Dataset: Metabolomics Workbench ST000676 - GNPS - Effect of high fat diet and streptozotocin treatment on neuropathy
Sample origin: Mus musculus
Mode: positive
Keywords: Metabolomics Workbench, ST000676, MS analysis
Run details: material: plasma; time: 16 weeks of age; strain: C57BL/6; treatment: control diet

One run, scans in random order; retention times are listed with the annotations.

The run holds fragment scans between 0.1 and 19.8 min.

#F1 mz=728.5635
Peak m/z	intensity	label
294.3196	12
307.2983	15	C21H39O+
337.2737	370	C21H37O3+
339.2899	13
390.2862	11
392.2929	210
460.2864	34
466.3354	13
587.5419	132	C39H71O3+
710.5526	18
711.5720	11
728.5632	999	C41H79NO7P+ (precursor)
ID: Level 3: C41H78NO7P | [M+H]+ | PE O-36:3 or isomer. Elutes at 445 s.

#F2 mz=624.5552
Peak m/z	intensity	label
59.0620	41
263.2463	49
325.2740	280	C20H37O3+
327.2851	160
327.3104	57
337.2749	267
339.2883	387	C21H39O3+
565.5668	76
589.5214	921	C38H69O4+
606.5963	68
606.6234	49
607.5167	94
607.6206	71
624.5481	999	C38H74NO5+ (precursor)
ID: Formula only (level 4): ion C38H74NO5+; adduct uncertain. Elutes at 474 s.

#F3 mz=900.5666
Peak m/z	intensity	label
623.5041	999
842.5975	36
883.5352	180	C47H80O13P+
900.5644	455	C47H83NO13P+ (precursor)
ID: The ion is C47H83NO13P+. Likely class: Glycerophospholipids. Estimated probability 0.98. Elutes at 320 s.

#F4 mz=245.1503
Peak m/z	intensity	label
61.0414	125
69.0703	266	C5H9+
80.9480	344
104.9918	248
111.1168	114	C8H15+
112.8953	321
139.1113	532	C9H15O+
156.1377	157	C9H18NO+
157.1225	165	C9H17O2+
162.9515	78
186.9934	131
199.1437	122	C10H19N2O2+
227.1385	272	C11H19N2O3+
245.1494	999	C11H21N2O4+ (precursor)
ID: Likely formula C11H20N2O4 ([M+H]+, ion C11H21N2O4+). Estimated probability 0.92. Elutes at 23 s.
Ranked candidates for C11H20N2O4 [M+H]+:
2-(carbamoylcarbamoyl)-2-ethyl-3-methylhexanoic acid, CCCC(C)C(CC)(C(=O)O)C(=O)NC(N)=O: 0.39
none of these: 0.61

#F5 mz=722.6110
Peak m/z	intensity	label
59.0603	28
88.1118	48
301.2154	40	C20H29O2+
319.2286	33
337.2387	35
369.3512	999	C27H45+
370.3572	69
371.3575	48
579.3629	67
607.5634	87	C39H75O4+
635.5407	253
687.5736	81	C47H75O3+
705.5027	743
705.5911	49
ID: The ion is C47H80NO4+. Estimated probability 0.98. Elutes at 531 s.

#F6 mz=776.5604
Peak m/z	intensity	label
294.3150	13	C20H40N+
307.3028	18
385.2754	424
392.2941	229	C27H38NO+
508.2855	34
635.5415	140	C43H71O3+
758.5530	19
774.0991	9
776.5634	999	C45H79NO7P+ (precursor)
ID: Lipid PE O-40:7 (C45H78NO7P, [M+H]+), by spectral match. Elutes at 434 s.

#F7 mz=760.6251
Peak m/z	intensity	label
184.0703	395
619.6002	999	C41H79O3+
ID: The ion is C43H87NO7P+. Estimated probability 0.96. Elutes at 500 s.

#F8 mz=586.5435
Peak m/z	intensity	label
239.2308	28
264.2637	37
313.2746	501
551.5051	999	C35H67O4+
569.4926	35
586.5386	261	C35H72NO5+ (precursor)
ID: The ion is C35H72NO5+. Estimated probability 1.00. Elutes at 479 s.

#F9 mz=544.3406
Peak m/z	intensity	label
86.0960	8
104.1068	45	C5H14NO+
124.9990	9	C2H6O4P+
146.9806	11
184.0726	225	C5H15NO4P+
258.1103	6
339.2898	13	C21H39O3+
485.2612	60	C25H42O7P+
526.3299	100	C28H49NO6P+
542.6091	11
544.3398	999	C28H51NO7P+ (precursor)
ID: Likely formula C28H50NO7P ([M+H]+, ion C28H51NO7P+). Estimated probability 0.99. Elutes at 90 s.

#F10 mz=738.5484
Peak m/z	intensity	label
203.1793	10	C15H23+
269.2237	8	C20H29+
280.2992	10	C19H38N+
293.2867	14
361.2755	249
378.2757	151
484.2703	9
484.2889	23
579.5164	9
580.5429	7
597.5255	98	C40H69O3+
720.5367	14
721.5715	6
738.5477	999	C42H77NO7P+ (precursor)
ID: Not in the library, but it fragments like PE O-36:5 offset by +14.0157 = +CH2. 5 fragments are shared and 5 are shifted. Ion C42H77NO7P+, neutral C42H76NO7P. Treat the relationship as a lead only. Elutes at 419 s.

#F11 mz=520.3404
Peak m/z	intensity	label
86.0971	39
124.9988	63	C2H6O4P+
184.0721	999	C5H15NO4P+
502.3300	188	C26H49NO6P+
518.6873	29
520.3398	906	C26H51NO7P+ (precursor)
ID: The ion is C26H51NO7P+. Estimated probability 1.00. Elutes at 68 s.
